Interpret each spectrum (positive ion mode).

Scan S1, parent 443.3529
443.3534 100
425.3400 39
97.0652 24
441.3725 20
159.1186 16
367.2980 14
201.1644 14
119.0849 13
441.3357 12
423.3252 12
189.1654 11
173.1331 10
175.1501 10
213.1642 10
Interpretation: The ion is C29H47O3+. Confidence 0.97. Retention 7.4 min.
Peak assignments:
97.0652 = C6H9O+
119.0849 = C9H11+
173.1331 = C13H17+
189.1654 = C14H21+
201.1644 = C15H21+
213.1642 = C16H21+
367.2980 = C26H39O+ (loss of C3H8O2)
425.3400 = C29H45O2+ (loss of H2O)
443.3534 = C29H47O3+ precursor

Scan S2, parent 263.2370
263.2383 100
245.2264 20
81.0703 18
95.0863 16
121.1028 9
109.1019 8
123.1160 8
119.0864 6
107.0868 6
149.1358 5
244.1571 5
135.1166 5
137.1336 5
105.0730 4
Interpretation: The ion is C18H31O+. Confidence 1.00. Retention 7.4 min.
Peak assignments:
81.0703 = C6H9+ (loss of C12H22O)
95.0863 = C7H11+ (loss of C11H20O)
107.0868 = C8H11+ (loss of C10H20O)
109.1019 = C8H13+ (loss of C10H18O)
119.0864 = C9H11+ (loss of C9H20O)
123.1160 = C9H15+ (loss of C9H16O)
135.1166 = C10H15+ (loss of C8H16O)
137.1336 = C10H17+ (loss of C8H14O)
245.2264 = C18H29+ (loss of H2O)
263.2383 = C18H31O+ precursor

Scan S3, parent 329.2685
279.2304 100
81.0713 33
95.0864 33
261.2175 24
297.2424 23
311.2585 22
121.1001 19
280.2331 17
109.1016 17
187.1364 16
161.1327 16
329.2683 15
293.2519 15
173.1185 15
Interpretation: The ion is C19H37O4+. Confidence 1.00. Retention 7.1 min.
Peak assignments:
81.0713 = C6H9+
95.0864 = C7H11+
109.1016 = C8H13+
121.1001 = C9H13+
161.1327 = C12H17+ (loss of C7H20O4)
173.1185 = C9H17O3+ (loss of C10H20O)
279.2304 = C18H31O2+ (loss of CH6O2)
297.2424 = C18H33O3+ (loss of CH4O)
311.2585 = C19H35O3+ (loss of H2O)
329.2683 = C19H37O4+ precursor

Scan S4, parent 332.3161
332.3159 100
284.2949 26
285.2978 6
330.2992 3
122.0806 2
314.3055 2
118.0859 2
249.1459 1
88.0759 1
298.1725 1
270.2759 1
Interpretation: C19H42NO3+; most likely C19H41NO3 as [M+H]+. No structure assigned. Confidence 0.79. Retention 6.9 min.
Peak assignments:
88.0759 = C4H10NO+
118.0859 = C5H12NO2+
122.0806 = C4H12NO3+
284.2949 = C18H38NO+ (loss of CH4O2)
314.3055 = C19H40NO2+ (loss of H2O)
332.3159 = C19H42NO3+ precursor
Structure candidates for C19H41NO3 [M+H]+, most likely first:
CCCCCCCCCCCCCCC[N+]([O-])(CCO)CCO (in silico) 0.20
none of these 0.80

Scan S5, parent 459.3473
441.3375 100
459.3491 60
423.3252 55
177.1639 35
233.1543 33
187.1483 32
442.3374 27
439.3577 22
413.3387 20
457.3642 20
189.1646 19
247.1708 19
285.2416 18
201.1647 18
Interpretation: The ion is C29H47O4+. Likely class: Prenol lipids. Confidence 1.00. Retention 6.5 min.
Peak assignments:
177.1639 = C13H21+
187.1483 = C14H19+
189.1646 = C14H21+
201.1647 = C15H21+
233.1543 = C15H21O2+
247.1708 = C16H23O2+
285.2416 = C17H33O3+ (loss of C12H14O)
423.3252 = C29H43O2+ (loss of 2 H2O)
441.3375 = C29H45O3+ (loss of H2O)
459.3491 = C29H47O4+ precursor

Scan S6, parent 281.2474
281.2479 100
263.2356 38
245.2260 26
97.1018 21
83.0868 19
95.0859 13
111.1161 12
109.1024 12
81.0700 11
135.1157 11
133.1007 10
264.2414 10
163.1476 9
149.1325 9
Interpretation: The ion is C18H33O2+. Likely class: Fatty Acyls. Confidence 1.00. Retention 7.4 min.
Peak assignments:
81.0700 = C6H9+
83.0868 = C6H11+ (loss of C12H22O2)
95.0859 = C7H11+ (loss of C11H22O2)
97.1018 = C7H13+ (loss of C11H20O2)
109.1024 = C8H13+ (loss of C10H20O2)
111.1161 = C8H15+ (loss of C10H18O2)
133.1007 = C10H13+ (loss of C8H20O2)
149.1325 = C11H17+ (loss of C7H16O2)
163.1476 = C12H19+ (loss of C6H14O2)
245.2260 = C18H29+ (loss of 2 H2O)
263.2356 = C18H31O+ (loss of H2O)
281.2479 = C18H33O2+ precursor

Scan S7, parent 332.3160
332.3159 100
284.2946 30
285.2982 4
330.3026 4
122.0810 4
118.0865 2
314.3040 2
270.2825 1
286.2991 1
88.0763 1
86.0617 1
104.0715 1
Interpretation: Tentative composition C19H42NO3+. Confidence 0.81. Retention 6.9 min.
Peak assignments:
118.0865 = C5H12NO2+
122.0810 = C4H12NO3+
284.2946 = C18H38NO+ (loss of CH4O2)
314.3040 = C19H40NO2+ (loss of H2O)
332.3159 = C19H42NO3+ precursor

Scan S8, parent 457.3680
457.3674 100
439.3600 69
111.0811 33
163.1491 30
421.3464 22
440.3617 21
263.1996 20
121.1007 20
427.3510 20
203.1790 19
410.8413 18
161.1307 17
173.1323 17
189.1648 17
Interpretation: The ion is C30H49O3+. Confidence 1.00. Retention 6.4 min.
Peak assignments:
111.0811 = C7H11O+
121.1007 = C9H13+
163.1491 = C12H19+
173.1323 = C13H17+
189.1648 = C14H21+
203.1790 = C15H23+
263.1996 = C17H27O2+ (loss of C13H22O)
421.3464 = C30H45O+ (loss of 2 H2O)
439.3600 = C30H47O2+ (loss of H2O)
457.3674 = C30H49O3+ precursor

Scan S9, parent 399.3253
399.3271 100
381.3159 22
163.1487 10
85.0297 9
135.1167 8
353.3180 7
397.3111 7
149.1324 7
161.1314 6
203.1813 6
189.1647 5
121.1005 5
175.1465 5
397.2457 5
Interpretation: The ion is C27H43O2+. Confidence 0.98. Retention 7.0 min.
Peak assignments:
85.0297 = C4H5O2+
121.1005 = C9H13+
135.1167 = C10H15+
149.1324 = C11H17+
163.1487 = C12H19+
189.1647 = C14H21+
203.1813 = C15H23+ (loss of C12H20O2)
381.3159 = C27H41O+ (loss of H2O)
399.3271 = C27H43O2+ precursor

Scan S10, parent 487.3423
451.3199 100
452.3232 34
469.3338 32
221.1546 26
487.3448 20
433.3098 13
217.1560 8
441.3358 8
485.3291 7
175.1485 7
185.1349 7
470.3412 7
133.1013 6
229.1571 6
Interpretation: The ion is C30H47O5+. Confidence 1.00. Retention 6.6 min.
Peak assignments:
133.1013 = C10H13+
175.1485 = C13H19+
221.1546 = C14H21O2+
433.3098 = C30H41O2+ (loss of 3 H2O)
441.3358 = C29H45O3+ (loss of CH2O2)
451.3199 = C30H43O3+ (loss of 2 H2O)
469.3338 = C30H45O4+ (loss of H2O)
487.3448 = C30H47O5+ precursor

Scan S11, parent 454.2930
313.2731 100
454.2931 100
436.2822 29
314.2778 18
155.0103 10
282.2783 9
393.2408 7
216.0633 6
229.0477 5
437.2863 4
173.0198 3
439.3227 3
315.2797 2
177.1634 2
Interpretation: Fragments are those of a lysophosphatidylethanolamine. Mass fits LPE 16:0, C21H44NO7P, as [M+H]+. Retention 7.2 min.
Peak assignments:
155.0103 = C3H8O5P+
216.0633 = C5H15NO6P+
229.0477 = C6H14O7P+
282.2783 = C18H36NO+ (loss of C3H9O6P)
313.2731 = C19H37O3+ (loss of C2H8NO4P)
393.2408 = C19H38O6P+ (loss of C2H7NO)
436.2822 = C21H43NO6P+ (loss of H2O)
454.2931 = C21H45NO7P+ precursor

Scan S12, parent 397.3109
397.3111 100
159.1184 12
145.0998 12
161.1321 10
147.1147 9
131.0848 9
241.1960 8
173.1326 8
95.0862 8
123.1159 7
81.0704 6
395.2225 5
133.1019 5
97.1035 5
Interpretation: The ion is C27H41O2+. Likely class: Steroids and steroid derivatives. Confidence 1.00. Retention 6.9 min.
Peak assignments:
81.0704 = C6H9+
95.0862 = C7H11+
123.1159 = C9H15+
131.0848 = C10H11+
133.1019 = C10H13+
159.1184 = C12H15+
161.1321 = C12H17+
173.1326 = C13H17+
241.1960 = C18H25+ (loss of C9H16O2)
397.3111 = C27H41O2+ precursor
Structure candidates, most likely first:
3beta,7alpha-Dihydroxy-5-cholestenoate, CC(CCCC(C)C1CCC2C3C(O)C=C4CC(O)CCC4(C)C3CCC12C)C(=O)O as [M+H-2H2O]+ 0.22
CC(CCCC(C)C1CCC2C3C=CC4=CC(O)CCC4(C)C3CCC12C)C(=O)O as [M+H-H2O]+ 0.04
3beta,4beta-dihydroxycholest-5-en-26-oate, CC(CCCC(C)C1CCC2C3CC=C4C(O)C(O)CCC4(C)C3CCC12C)C(=O)O as [M+H-2H2O]+ 0.04
none of these 0.70

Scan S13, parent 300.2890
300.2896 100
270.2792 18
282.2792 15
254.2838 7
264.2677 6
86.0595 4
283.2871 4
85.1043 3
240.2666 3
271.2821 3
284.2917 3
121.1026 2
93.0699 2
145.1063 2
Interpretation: The ion is C18H38NO2+. Confidence 1.00. Retention 7.2 min.
Peak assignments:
86.0595 = C4H8NO+
93.0699 = C7H9+
121.1026 = C9H13+ (loss of C9H25NO2)
254.2838 = C17H36N+ (loss of CH2O2)
264.2677 = C18H34N+ (loss of 2 H2O)
270.2792 = C17H36NO+ (loss of CH2O)
282.2792 = C18H36NO+ (loss of H2O)
300.2896 = C18H38NO2+ precursor

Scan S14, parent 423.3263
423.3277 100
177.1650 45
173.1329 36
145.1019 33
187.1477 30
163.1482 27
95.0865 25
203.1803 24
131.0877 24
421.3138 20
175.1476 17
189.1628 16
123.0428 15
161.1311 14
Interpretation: The ion is C29H43O2+. Confidence 0.94. Retention 6.7 min.
Peak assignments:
95.0865 = C7H11+
145.1019 = C11H13+
163.1482 = C12H19+
173.1329 = C13H17+
175.1476 = C13H19+
177.1650 = C13H21+
187.1477 = C14H19+
189.1628 = C14H21+
203.1803 = C15H23+
423.3277 = C29H43O2+ precursor

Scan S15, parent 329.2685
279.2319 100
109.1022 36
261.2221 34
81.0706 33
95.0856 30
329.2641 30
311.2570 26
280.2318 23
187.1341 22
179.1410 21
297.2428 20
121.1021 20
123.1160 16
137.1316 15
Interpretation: The ion is C19H37O4+. Confidence 1.00. Retention 7.1 min.
Peak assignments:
81.0706 = C6H9+
95.0856 = C7H11+
109.1022 = C8H13+
121.1021 = C9H13+
123.1160 = C9H15+
137.1316 = C10H17+ (loss of C9H20O4)
187.1341 = C10H19O3+ (loss of C9H18O)
261.2221 = C18H29O+ (loss of CH8O3)
279.2319 = C18H31O2+ (loss of CH6O2)
297.2428 = C18H33O3+ (loss of CH4O)
311.2570 = C19H35O3+ (loss of H2O)

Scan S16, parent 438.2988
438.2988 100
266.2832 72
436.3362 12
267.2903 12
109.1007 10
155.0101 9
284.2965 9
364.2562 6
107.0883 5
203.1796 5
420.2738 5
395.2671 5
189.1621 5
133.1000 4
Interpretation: The ion is C21H45NO6P+. Confidence 0.96. Retention 7.5 min.
Peak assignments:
109.1007 = C8H13+
155.0101 = C3H8O5P+
203.1796 = C15H23+
266.2832 = C18H36N+ (loss of C3H9O6P)
284.2965 = C18H38NO+ (loss of C3H7O5P)
438.2988 = C21H45NO6P+ precursor

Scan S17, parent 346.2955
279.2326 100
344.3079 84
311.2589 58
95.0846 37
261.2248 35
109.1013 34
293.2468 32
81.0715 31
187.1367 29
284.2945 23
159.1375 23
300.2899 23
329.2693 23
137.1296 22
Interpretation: The ion is C19H40NO4+. Confidence 0.99. Retention 7.1 min.
Peak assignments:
95.0846 = C7H11+
109.1013 = C8H13+
159.1375 = C9H19O2+ (loss of C10H21NO2)
279.2326 = C18H31O2+ (loss of CH9NO2)
284.2945 = C18H38NO+ (loss of CH2O3)
293.2468 = C19H33O2+ (loss of 2 H2O + NH3)
300.2899 = C18H38NO2+ (loss of CH2O2)
311.2589 = C19H35O3+ (loss of H2O + NH3)
329.2693 = C19H37O4+ (loss of NH3)

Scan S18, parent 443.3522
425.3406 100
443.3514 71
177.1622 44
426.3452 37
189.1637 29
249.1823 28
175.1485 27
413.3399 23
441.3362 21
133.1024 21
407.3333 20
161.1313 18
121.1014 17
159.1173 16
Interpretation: The ion is C29H47O3+. Confidence 1.00. Retention 6.4 min.
Peak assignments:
121.1014 = C9H13+
133.1024 = C10H13+
159.1173 = C12H15+
175.1485 = C13H19+
189.1637 = C14H21+
407.3333 = C29H43O+ (loss of 2 H2O)
413.3399 = C28H45O2+ (loss of CH2O)
425.3406 = C29H45O2+ (loss of H2O)
443.3514 = C29H47O3+ precursor

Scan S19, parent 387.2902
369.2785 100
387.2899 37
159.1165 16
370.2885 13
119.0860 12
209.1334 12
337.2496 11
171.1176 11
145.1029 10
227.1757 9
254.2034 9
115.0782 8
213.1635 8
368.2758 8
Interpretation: The ion is C25H39O3+. Likely class: Steroids and steroid derivatives. Confidence 0.99. Retention 6.4 min.
Peak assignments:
119.0860 = C9H11+
159.1165 = C12H15+
171.1176 = C13H15+
209.1334 = C16H17+ (loss of C9H22O3)
213.1635 = C16H21+ (loss of C9H18O3)
369.2785 = C25H37O2+ (loss of H2O)
370.2885 = C25H38O2+•
387.2899 = C25H39O3+ precursor

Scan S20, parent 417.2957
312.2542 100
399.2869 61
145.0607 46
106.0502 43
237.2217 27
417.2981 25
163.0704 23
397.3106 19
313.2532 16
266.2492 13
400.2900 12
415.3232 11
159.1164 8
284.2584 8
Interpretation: C21H41N2O6+; most likely C21H40N2O6 as [M+H]+. No structure assigned. Likely class: Carboxylic acids and derivatives. Confidence 0.96. Retention 6.9 min.
Peak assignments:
106.0502 = C3H8NO3+
145.0607 = C5H9N2O3+
159.1164 = C12H15+
163.0704 = C5H11N2O4+
237.2217 = C16H29O+ (loss of C5H12N2O5)
266.2492 = C17H32NO+ (loss of C4H9NO5)
284.2584 = C17H34NO2+ (loss of C4H7NO4)
312.2542 = C18H34NO3+ (loss of C3H7NO3)
399.2869 = C21H39N2O5+ (loss of H2O)
417.2981 = C21H41N2O6+ precursor
Structure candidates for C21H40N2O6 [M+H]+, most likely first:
CCCCCCCCCCCCCC(O)CC(=O)NCC(=O)NC(CO)C(=O)O (in silico) 0.20
CC(C)CCCCCCCCCCC(O)CC(=O)NCC(=O)NC(CO)C(=O)O (in silico) 0.04
none of these 0.76

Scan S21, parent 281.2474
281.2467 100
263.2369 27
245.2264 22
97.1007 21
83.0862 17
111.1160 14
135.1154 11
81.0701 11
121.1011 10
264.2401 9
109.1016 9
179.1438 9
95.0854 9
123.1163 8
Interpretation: The ion is C18H33O2+. Likely class: Fatty Acyls. Confidence 1.00. Retention 7.4 min.
Peak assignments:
81.0701 = C6H9+
83.0862 = C6H11+ (loss of C12H22O2)
95.0854 = C7H11+ (loss of C11H22O2)
97.1007 = C7H13+ (loss of C11H20O2)
109.1016 = C8H13+ (loss of C10H20O2)
111.1160 = C8H15+ (loss of C10H18O2)
121.1011 = C9H13+ (loss of C9H20O2)
123.1163 = C9H15+ (loss of C9H18O2)
179.1438 = C12H19O+ (loss of C6H14O)
245.2264 = C18H29+ (loss of 2 H2O)
263.2369 = C18H31O+ (loss of H2O)
281.2467 = C18H33O2+ precursor

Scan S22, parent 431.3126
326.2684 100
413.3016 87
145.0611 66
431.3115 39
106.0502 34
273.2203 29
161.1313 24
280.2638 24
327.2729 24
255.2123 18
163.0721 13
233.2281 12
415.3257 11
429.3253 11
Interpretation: C22H43N2O6+; most likely C22H42N2O6 as [M+H]+. No structure assigned. Likely class: Carboxylic acids and derivatives. Confidence 0.94. Retention 7.2 min.
Peak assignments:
106.0502 = C3H8NO3+
145.0611 = C5H9N2O3+
163.0721 = C5H11N2O4+
233.2281 = C17H29+ (loss of C5H14N2O6)
255.2123 = C19H27+ (loss of C3H16N2O6)
273.2203 = C19H29O+ (loss of C3H14N2O5)
280.2638 = C18H34NO+ (loss of C4H9NO5)
326.2684 = C19H36NO3+ (loss of C3H7NO3)
413.3016 = C22H41N2O5+ (loss of H2O)
431.3115 = C22H43N2O6+ precursor
Structure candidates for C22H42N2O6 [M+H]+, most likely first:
N-3-hydroxy-13-methyl-hexadecanoyl glycyl-serine, CC(C)CCCCCCCCCCCC(O)CC(=O)NCC(=O)NC(CO)C(=O)O 0.46
CCCCCCCCCCCCCCC(O)CC(=O)NCC(=O)NC(CO)C(=O)O (in silico) 0.04
none of these 0.50

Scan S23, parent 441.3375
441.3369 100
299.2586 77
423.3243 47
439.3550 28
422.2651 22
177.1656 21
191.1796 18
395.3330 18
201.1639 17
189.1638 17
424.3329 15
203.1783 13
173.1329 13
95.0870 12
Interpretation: The ion is C29H45O3+. Confidence 0.99. Retention 6.7 min.
Peak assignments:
95.0870 = C7H11+
173.1329 = C13H17+
189.1638 = C14H21+
191.1796 = C14H23+
201.1639 = C15H21+
203.1783 = C15H23+
299.2586 = C18H35O3+ (loss of C11H10)
395.3330 = C28H43O+ (loss of CH2O2)
423.3243 = C29H43O2+ (loss of H2O)
424.3329 = C29H44O2+•
441.3369 = C29H45O3+ precursor

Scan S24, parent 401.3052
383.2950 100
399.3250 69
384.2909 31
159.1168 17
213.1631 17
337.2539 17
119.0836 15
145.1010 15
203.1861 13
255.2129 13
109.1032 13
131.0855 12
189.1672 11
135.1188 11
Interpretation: The ion is C26H41O3+. Likely class: Steroids and steroid derivatives. Confidence 1.00. Retention 6.8 min.
Peak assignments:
131.0855 = C10H11+
145.1010 = C11H13+
159.1168 = C12H15+
213.1631 = C16H21+ (loss of C10H20O3)
255.2129 = C19H27+ (loss of C7H14O3)
337.2539 = C24H33O+ (loss of C2H8O2)
383.2950 = C26H39O2+ (loss of H2O)

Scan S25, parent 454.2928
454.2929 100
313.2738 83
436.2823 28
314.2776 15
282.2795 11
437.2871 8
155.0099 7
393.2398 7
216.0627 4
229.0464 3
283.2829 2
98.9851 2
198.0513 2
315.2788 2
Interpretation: Lipid: LPE 16:0 (C21H44NO7P, [M+H]+). Retention 7.2 min.
Peak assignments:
155.0099 = C3H8O5P+
216.0627 = C5H15NO6P+
282.2795 = C18H36NO+ (loss of C3H9O6P)
313.2738 = C19H37O3+ (loss of C2H8NO4P)
393.2398 = C19H38O6P+ (loss of C2H7NO)
436.2823 = C21H43NO6P+ (loss of H2O)
454.2929 = C21H45NO7P+ precursor

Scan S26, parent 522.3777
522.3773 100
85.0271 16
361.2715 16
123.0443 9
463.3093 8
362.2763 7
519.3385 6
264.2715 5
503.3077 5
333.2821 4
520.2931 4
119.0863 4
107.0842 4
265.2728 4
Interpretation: Not annotated. Retention 6.6 min.

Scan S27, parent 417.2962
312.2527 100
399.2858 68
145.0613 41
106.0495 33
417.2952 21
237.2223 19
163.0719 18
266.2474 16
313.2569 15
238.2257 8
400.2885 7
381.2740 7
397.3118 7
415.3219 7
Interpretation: C21H41N2O6+; most likely C21H40N2O6 as [M+H]+. No structure assigned. Likely class: Carboxylic acids and derivatives. Confidence 0.97. Retention 6.9 min.
Peak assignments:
106.0495 = C3H8NO3+
145.0613 = C5H9N2O3+
163.0719 = C5H11N2O4+
237.2223 = C16H29O+ (loss of C5H12N2O5)
266.2474 = C17H32NO+ (loss of C4H9NO5)
312.2527 = C18H34NO3+ (loss of C3H7NO3)
381.2740 = C21H37N2O4+ (loss of 2 H2O)
399.2858 = C21H39N2O5+ (loss of H2O)
417.2952 = C21H41N2O6+ precursor
Structure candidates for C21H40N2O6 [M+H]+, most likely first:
CCCCCCCCCCCCCC(O)CC(=O)NCC(=O)NC(CO)C(=O)O (in silico) 0.20
CC(C)CCCCCCCCCCC(O)CC(=O)NCC(=O)NC(CO)C(=O)O (in silico) 0.04
none of these 0.76

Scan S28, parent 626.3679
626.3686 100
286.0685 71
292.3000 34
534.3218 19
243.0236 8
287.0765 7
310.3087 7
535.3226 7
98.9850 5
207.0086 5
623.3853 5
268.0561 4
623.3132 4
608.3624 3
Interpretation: Unassigned. Retention 7.5 min.

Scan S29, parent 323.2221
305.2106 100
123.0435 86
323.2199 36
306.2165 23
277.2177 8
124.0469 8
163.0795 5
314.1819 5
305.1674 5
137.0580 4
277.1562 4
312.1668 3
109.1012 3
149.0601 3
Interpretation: C19H31O4+; most likely C19H30O4 as [M+H]+. No structure assigned. Confidence 0.94. Retention 6.4 min.
Peak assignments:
123.0435 = C7H7O2+
277.2177 = C18H29O2+ (loss of CH2O2)
305.2106 = C19H29O3+ (loss of H2O)
323.2199 = C19H31O4+ precursor
Structure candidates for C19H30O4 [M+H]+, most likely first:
O=C(O)CCCCCCCCCCCCc1cc(O)cc(O)c1 (in silico) 0.17
none of these 0.83

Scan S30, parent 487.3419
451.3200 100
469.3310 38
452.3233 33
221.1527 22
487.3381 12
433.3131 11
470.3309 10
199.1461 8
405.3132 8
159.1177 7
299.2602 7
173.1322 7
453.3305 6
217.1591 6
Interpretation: The ion is C30H47O5+. Confidence 1.00. Retention 6.6 min.
Peak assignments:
159.1177 = C12H15+
173.1322 = C13H17+
217.1591 = C15H21O+
221.1527 = C14H21O2+
299.2602 = C18H35O3+ (loss of C12H12O2)
405.3132 = C29H41O+ (loss of CH6O4)
433.3131 = C30H41O2+ (loss of 3 H2O)
451.3200 = C30H43O3+ (loss of 2 H2O)
469.3310 = C30H45O4+ (loss of H2O)
487.3381 = C30H47O5+ precursor

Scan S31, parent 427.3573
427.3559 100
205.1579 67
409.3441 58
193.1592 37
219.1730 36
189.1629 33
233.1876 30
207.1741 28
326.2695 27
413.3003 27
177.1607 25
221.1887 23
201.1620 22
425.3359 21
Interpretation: The ion is C29H47O2+. Likely class: Prenol lipids. Confidence 1.00. Retention 7.3 min.
Peak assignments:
189.1629 = C14H21+
193.1592 = C13H21O+
205.1579 = C14H21O+
207.1741 = C14H23O+
219.1730 = C15H23O+
221.1887 = C15H25O+
409.3441 = C29H45O+ (loss of H2O)
427.3559 = C29H47O2+ precursor

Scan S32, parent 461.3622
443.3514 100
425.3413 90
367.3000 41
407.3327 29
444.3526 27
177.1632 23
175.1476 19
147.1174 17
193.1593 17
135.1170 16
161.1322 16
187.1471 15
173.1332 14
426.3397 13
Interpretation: The ion is C29H49O4+. Confidence 1.00. Retention 6.4 min.
Peak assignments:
135.1170 = C10H15+
147.1174 = C11H15+
161.1322 = C12H17+
173.1332 = C13H17+
175.1476 = C13H19+
177.1632 = C13H21+
187.1471 = C14H19+
193.1593 = C13H21O+
367.3000 = C26H39O+ (loss of C3H10O3)
407.3327 = C29H43O+ (loss of 3 H2O)
425.3413 = C29H45O2+ (loss of 2 H2O)
443.3514 = C29H47O3+ (loss of H2O)

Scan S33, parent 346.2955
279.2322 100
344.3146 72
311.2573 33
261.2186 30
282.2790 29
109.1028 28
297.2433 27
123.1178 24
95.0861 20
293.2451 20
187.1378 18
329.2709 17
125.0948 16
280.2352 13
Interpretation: The ion is C19H40NO4+. Confidence 0.99. Retention 7.1 min.
Peak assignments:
95.0861 = C7H11+
123.1178 = C9H15+
279.2322 = C18H31O2+ (loss of CH9NO2)
282.2790 = C18H36NO+ (loss of CH2O2 + H2O)
297.2433 = C18H33O3+ (loss of CH7NO)
311.2573 = C19H35O3+ (loss of H2O + NH3)
329.2709 = C19H37O4+ (loss of NH3)

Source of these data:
Organism or sample type: Mus musculus
MS platform: maXis
Treatment: saline, Streptococcus
Material: cecum
Data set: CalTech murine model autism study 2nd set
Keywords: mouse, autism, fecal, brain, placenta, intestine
